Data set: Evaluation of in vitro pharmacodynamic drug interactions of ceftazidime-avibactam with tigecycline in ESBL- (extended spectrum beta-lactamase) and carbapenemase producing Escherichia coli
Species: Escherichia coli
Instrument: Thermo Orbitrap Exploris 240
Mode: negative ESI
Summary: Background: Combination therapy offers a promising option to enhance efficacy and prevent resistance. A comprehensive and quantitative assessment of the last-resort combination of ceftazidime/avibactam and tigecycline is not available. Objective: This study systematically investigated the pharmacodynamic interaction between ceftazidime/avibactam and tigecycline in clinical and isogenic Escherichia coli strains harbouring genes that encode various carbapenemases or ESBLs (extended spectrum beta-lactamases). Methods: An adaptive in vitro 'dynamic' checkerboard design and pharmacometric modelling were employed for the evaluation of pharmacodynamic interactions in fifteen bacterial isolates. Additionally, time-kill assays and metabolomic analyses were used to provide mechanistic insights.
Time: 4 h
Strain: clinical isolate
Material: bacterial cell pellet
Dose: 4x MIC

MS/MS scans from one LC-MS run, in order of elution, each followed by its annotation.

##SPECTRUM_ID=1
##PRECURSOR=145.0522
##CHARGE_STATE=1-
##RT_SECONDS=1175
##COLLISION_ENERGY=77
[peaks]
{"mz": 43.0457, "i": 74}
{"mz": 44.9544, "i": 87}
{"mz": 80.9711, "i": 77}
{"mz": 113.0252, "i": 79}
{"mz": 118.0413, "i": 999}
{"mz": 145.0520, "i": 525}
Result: Likely formula C7H6N4 ([M-H]-, ion C7H5N4-).
Peaks:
  118.0413 = C6H4N3- (loss of HCN)
  145.0520 = C7H5N4- precursor

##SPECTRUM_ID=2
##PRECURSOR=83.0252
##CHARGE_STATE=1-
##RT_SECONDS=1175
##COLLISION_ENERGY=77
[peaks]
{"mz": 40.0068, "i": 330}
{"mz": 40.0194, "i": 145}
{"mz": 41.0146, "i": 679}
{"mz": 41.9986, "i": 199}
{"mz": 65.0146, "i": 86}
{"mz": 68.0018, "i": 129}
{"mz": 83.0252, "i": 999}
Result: Composition C3H3N2O-; not identified further.
Peaks:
  40.0194 = C2H2N- (loss of HNCO)
  41.9986 = CNO- (loss of C2H3N)
  65.0146 = C3HN2- (loss of H2O)
  68.0018 = C2N2O-•
  83.0252 = C3H3N2O- precursor

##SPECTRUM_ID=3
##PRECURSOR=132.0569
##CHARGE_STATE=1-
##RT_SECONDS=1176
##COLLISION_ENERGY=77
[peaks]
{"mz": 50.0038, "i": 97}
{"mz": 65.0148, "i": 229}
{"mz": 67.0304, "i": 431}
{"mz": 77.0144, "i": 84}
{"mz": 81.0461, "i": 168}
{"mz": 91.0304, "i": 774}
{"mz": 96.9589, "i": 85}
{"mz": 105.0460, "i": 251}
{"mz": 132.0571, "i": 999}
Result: Composition C7H6N3-; not identified further.
Peaks:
  50.0038 = C3N- (loss of C4H6N2)
  65.0148 = C3HN2- (loss of C4H5N)
  67.0304 = C3H3N2- (loss of C4H3N)
  77.0144 = C4HN2- (loss of C3H5N)
  91.0304 = C5H3N2- (loss of C2H3N)
  105.0460 = C6H5N2- (loss of HCN)
  132.0571 = C7H6N3- precursor

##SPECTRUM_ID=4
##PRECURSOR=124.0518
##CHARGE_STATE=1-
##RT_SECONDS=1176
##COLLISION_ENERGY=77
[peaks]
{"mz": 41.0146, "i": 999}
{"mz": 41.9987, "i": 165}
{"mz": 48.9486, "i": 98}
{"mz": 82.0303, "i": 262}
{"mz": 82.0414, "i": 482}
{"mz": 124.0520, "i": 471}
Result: Composition C5H6N3O-; not identified further.
Peaks:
  41.9987 = CNO- (loss of C4H6N2)
  82.0303 = C4H4NO- (loss of CH2N2)
  82.0414 = C3H4N3- (loss of C2H2O)
  124.0520 = C5H6N3O- precursor

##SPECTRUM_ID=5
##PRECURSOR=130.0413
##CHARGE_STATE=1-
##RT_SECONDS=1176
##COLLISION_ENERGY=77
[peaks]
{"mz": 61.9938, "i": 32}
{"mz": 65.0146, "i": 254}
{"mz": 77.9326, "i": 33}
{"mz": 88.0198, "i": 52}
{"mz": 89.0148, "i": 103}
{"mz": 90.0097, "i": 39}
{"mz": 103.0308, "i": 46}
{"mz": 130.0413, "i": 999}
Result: Composition C7H4N3-; not identified further.
Peaks:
  65.0146 = C3HN2- (loss of C4H3N)
  90.0097 = C4N3- (loss of C3H4)
  130.0413 = C7H4N3- precursor

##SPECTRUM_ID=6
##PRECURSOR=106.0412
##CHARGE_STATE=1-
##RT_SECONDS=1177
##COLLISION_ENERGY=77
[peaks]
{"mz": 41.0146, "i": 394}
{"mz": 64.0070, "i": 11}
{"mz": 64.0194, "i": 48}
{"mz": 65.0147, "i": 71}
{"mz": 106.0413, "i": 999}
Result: Likely formula C5H5N3 ([M-H]-, ion C5H4N3-).
Peaks:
  64.0194 = C4H2N- (loss of CH2N2)
  65.0147 = C3HN2- (loss of C2H3N)
  106.0413 = C5H4N3- precursor
Chance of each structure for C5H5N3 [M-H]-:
  5-ethynyl-1H-imidazol-2-amine, C#Cc1cnc(N)[nH]1: 0.10
  CC(CC#N)=NC#N (in silico): 0.04
  other: 0.86

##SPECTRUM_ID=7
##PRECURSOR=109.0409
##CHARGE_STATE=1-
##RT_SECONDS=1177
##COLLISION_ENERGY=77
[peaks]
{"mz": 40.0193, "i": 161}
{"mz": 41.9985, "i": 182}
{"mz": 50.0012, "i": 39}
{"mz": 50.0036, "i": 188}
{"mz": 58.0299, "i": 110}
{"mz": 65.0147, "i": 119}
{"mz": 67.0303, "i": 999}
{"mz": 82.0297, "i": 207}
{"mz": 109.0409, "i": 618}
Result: Likely formula C5H6N2O ([M-H]-, ion C5H5N2O-).
Peaks:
  40.0193 = C2H2N- (loss of C3H3NO)
  41.9985 = CNO- (loss of C4H5N)
  50.0036 = C3N- (loss of C2H5NO)
  65.0147 = C3HN2- (loss of C2H4O)
  67.0303 = C3H3N2- (loss of C2H2O)
  82.0297 = C4H4NO- (loss of HCN)
  109.0409 = C5H5N2O- precursor
Chance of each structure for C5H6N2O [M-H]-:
  N-[(Z)-2-cyanoethenyl]acetamide, CC(=O)NC=CC#N: 0.15
  N-(1-cyanoethenyl)acetamide, C=C(C#N)NC(C)=O: 0.08
  other: 0.77

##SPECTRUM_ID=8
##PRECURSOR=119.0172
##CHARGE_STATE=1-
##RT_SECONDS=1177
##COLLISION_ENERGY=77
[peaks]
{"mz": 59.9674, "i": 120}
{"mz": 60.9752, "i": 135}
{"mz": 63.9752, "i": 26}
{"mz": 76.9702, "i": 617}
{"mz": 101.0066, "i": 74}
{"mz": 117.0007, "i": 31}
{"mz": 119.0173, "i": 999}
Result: Ion formula probably C4H7O2S-. Likely class: Sulfonyls.
Peaks:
  60.9752 = CHOS- (loss of C3H6O)
  76.9702 = CHO2S- (loss of C3H6)
  101.0066 = C4H5OS- (loss of H2O)
  119.0173 = C4H7O2S- precursor

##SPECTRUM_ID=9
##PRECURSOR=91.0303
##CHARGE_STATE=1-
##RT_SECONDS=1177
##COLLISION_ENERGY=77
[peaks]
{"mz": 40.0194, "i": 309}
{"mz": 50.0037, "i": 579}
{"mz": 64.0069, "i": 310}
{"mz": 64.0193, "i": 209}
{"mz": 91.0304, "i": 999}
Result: Composition C5H3N2-; not identified further.
Peaks:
  50.0037 = C3N- (loss of C2H3N)
  64.0069 = C3N2-•
  64.0193 = C4H2N- (loss of HCN)
  91.0304 = C5H3N2- precursor

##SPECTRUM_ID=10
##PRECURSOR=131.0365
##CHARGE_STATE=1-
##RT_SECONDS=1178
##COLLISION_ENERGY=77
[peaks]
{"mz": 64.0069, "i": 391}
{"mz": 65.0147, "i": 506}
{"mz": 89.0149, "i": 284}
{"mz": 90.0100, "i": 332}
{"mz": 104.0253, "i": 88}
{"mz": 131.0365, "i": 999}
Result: Composition C6H3N4-; not identified further. Likely class: Organonitrogen compounds.
Peaks:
  64.0069 = C3N2-•
  65.0147 = C3HN2- (loss of C3H2N2)
  90.0100 = C4N3- (loss of C2H3N)
  131.0365 = C6H3N4- precursor

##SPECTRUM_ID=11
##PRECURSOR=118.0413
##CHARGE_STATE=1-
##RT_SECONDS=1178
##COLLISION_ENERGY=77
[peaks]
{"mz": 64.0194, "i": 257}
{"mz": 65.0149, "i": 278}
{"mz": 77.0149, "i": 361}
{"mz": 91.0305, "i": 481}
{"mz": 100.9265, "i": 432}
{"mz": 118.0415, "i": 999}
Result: Likely formula C6H5N3 ([M-H]-, ion C6H4N3-).
Peaks:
  64.0194 = C4H2N- (loss of C2H2N2)
  65.0149 = C3HN2- (loss of C3H3N)
  77.0149 = C4HN2- (loss of C2H3N)
  91.0305 = C5H3N2- (loss of HCN)
  118.0415 = C6H4N3- precursor
Chance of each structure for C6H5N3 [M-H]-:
  5H-pyrrolo[2,3-b]pyrazine, c1cnc2[nH]ccc2n1: 0.07
  propane-1,1,3-tricarbonitrile, N#CCCC(C#N)C#N: 0.05
  Pyrazolopyrimidine, c1cnc2ccnn2c1: 0.03
  other: 0.85

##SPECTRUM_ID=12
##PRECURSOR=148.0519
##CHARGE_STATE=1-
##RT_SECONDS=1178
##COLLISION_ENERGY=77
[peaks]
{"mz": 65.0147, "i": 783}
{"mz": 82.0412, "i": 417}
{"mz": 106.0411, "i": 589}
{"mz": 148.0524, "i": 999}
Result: Likely formula C7H7N3O ([M-H]-, ion C7H6N3O-).
Peaks:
  65.0147 = C3HN2- (loss of C4H5NO)
  82.0412 = C3H4N3- (loss of C4H2O)
  106.0411 = C5H4N3- (loss of C2H2O)
  148.0524 = C7H6N3O- precursor

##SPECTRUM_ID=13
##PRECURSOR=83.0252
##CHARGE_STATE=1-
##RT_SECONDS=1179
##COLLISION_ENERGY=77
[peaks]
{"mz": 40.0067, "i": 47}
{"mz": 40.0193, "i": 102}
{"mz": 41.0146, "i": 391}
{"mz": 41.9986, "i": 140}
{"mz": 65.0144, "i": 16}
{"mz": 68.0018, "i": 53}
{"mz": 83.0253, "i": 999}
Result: Composition C3H3N2O-; not identified further.
Peaks:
  40.0193 = C2H2N- (loss of HNCO)
  41.9986 = CNO- (loss of C2H3N)
  65.0144 = C3HN2- (loss of H2O)
  68.0018 = C2N2O-•
  83.0253 = C3H3N2O- precursor

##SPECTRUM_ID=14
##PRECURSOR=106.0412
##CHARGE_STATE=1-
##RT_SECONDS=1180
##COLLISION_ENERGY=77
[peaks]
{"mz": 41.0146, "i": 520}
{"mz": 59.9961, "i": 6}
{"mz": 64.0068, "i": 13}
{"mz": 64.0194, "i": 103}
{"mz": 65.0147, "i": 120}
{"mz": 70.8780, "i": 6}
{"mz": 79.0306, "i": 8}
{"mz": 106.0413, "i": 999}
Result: Composition C5H4N3-; not identified further.
Peaks:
  64.0194 = C4H2N- (loss of CH2N2)
  65.0147 = C3HN2- (loss of C2H3N)
  106.0413 = C5H4N3- precursor

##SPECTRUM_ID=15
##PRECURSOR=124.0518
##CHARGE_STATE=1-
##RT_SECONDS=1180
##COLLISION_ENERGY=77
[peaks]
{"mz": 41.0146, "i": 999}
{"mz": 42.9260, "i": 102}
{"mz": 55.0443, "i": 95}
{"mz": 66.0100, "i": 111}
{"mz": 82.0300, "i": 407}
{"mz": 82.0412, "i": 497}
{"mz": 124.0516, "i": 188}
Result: Composition C5H6N3O-; not identified further.
Peaks:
  82.0300 = C4H4NO- (loss of CH2N2)
  82.0412 = C3H4N3- (loss of C2H2O)
  124.0516 = C5H6N3O- precursor

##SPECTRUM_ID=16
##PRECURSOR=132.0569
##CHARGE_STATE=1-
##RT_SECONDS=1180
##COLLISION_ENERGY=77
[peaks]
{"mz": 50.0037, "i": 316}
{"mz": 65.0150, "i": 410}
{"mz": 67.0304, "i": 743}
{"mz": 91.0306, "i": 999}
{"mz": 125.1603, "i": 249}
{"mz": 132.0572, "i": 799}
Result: Composition C7H6N3-; not identified further.
Peaks:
  50.0037 = C3N- (loss of C4H6N2)
  65.0150 = C3HN2- (loss of C4H5N)
  67.0304 = C3H3N2- (loss of C4H3N)
  91.0306 = C5H3N2- (loss of C2H3N)
  132.0572 = C7H6N3- precursor

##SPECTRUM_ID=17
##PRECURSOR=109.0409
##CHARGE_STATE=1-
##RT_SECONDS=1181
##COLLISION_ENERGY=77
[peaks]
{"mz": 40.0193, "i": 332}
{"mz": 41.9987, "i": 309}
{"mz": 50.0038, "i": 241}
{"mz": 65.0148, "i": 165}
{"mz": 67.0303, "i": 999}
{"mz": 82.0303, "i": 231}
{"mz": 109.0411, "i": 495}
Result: Likely formula C5H6N2O ([M-H]-, ion C5H5N2O-).
Peaks:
  40.0193 = C2H2N- (loss of C3H3NO)
  41.9987 = CNO- (loss of C4H5N)
  50.0038 = C3N- (loss of C2H5NO)
  65.0148 = C3HN2- (loss of C2H4O)
  67.0303 = C3H3N2- (loss of C2H2O)
  82.0303 = C4H4NO- (loss of HCN)
  109.0411 = C5H5N2O- precursor
Chance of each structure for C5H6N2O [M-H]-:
  N-[(Z)-2-cyanoethenyl]acetamide, CC(=O)NC=CC#N: 0.30
  N-(1-cyanoethenyl)acetamide, C=C(C#N)NC(C)=O: 0.08
  other: 0.62

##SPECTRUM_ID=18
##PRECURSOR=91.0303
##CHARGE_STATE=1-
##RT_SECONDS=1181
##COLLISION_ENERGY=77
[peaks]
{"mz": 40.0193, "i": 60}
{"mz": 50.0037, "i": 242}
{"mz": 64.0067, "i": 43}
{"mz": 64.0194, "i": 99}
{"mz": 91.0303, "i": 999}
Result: Composition C5H3N2-; not identified further.
Peaks:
  50.0037 = C3N- (loss of C2H3N)
  64.0067 = C3N2-•
  64.0194 = C4H2N- (loss of HCN)
  91.0303 = C5H3N2- precursor

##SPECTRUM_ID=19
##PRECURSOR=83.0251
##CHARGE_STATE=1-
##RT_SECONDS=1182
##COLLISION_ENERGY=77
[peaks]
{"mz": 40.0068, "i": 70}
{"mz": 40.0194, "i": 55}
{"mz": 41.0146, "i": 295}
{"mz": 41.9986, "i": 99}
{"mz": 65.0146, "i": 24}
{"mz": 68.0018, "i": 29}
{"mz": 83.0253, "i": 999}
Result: Likely formula C3H4N2O ([M-H]-, ion C3H3N2O-).
Peaks:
  40.0194 = C2H2N- (loss of HNCO)
  41.9986 = CNO- (loss of C2H3N)
  65.0146 = C3HN2- (loss of H2O)
  83.0253 = C3H3N2O- precursor
Chance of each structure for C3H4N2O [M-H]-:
  N-cyanoacetamide, CC(=O)NC#N: 0.31
  other: 0.69

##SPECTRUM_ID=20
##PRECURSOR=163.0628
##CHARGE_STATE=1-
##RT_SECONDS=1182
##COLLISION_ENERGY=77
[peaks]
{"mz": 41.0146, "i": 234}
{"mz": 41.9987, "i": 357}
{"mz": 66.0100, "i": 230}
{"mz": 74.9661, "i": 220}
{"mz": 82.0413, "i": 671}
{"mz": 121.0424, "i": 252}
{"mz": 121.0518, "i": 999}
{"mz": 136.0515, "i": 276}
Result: Likely formula C7H8N4O ([M-H]-, ion C7H7N4O-).
Peaks:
  41.9987 = CNO-
  82.0413 = C3H4N3- (loss of C4H3NO)
  121.0518 = C5H5N4- (loss of C2H2O)
  136.0515 = C6H6N3O- (loss of HCN)
Chance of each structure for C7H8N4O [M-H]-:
  2,5-dimethyl-1H-[1,2,4]triazolo[1,5-a]pyrimidin-7-one, Cc1cc(=O)n2[nH]c(C)nc2n1: 0.08
  2-amino-5-methyl-6H-pyrazolo[1,5-a]pyrimidin-7-one, CC1=Nc2cc(N)nn2C(=O)C1: 0.03
  other: 0.89
